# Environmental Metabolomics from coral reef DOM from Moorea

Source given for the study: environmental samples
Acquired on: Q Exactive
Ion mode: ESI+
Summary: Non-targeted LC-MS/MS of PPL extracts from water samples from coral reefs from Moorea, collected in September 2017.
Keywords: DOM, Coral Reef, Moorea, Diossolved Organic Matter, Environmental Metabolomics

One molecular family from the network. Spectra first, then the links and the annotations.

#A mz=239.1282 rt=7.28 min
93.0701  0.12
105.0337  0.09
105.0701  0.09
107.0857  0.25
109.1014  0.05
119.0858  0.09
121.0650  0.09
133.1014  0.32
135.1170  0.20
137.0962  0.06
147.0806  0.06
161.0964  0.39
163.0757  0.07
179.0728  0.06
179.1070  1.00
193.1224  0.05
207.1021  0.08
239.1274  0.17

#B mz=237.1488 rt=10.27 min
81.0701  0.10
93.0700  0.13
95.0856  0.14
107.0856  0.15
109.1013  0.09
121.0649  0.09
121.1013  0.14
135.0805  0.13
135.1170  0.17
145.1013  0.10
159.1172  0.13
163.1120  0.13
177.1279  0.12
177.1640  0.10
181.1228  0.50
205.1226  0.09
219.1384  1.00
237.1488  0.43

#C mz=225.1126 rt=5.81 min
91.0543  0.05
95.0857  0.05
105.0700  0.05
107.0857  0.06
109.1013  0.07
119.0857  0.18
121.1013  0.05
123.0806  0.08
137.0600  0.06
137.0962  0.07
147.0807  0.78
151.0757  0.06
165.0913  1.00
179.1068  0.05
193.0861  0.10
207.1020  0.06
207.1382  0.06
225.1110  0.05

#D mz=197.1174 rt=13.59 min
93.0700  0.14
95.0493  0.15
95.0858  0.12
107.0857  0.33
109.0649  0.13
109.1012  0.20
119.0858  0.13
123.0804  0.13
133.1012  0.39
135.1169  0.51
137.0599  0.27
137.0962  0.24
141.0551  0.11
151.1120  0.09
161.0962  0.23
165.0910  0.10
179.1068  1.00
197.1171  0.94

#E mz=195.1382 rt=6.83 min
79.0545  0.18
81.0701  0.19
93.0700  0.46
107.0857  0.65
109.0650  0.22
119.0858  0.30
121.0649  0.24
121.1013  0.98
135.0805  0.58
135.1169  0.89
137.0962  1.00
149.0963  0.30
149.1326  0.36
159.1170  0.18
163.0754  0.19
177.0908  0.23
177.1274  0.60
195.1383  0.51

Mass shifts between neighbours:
A = D +C2H2O (42.0109)
D = E +O -CH2 (1.9792)
B = D +C3H4 (40.0314)
A = C +CH2 (14.0157)

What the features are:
D: Neutral formula C11H16O3 ([M+H]+); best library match Loliolide, SMILES CC1(C)CC(O)CC2(C)OC(=O)C=C12.
A: Level 3: related to the [M+H]+ ion of Loliolide, CC1(C)CC(O)CC2(C)OC(=O)C=C12, with +C2H2O (+42.0106 Da). 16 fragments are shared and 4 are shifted. That gives C13H18O4 ([M+H]+). Likely change: an acetyl group added. The formula is firmer than the structure.
E: Fragments: 177.1274 C12H17O+, 137.0962 C9H13O+, 135.1169 C10H15+, 135.0805 C9H11O+, 121.1013 C9H13+, 107.0857 C8H11+. Composition C12H19O2+; not identified further.
B: Ion C14H21O3+, likely [M+H]+ of C14H20O3; structure open.
C: Composition C12H17O4+; not identified further.
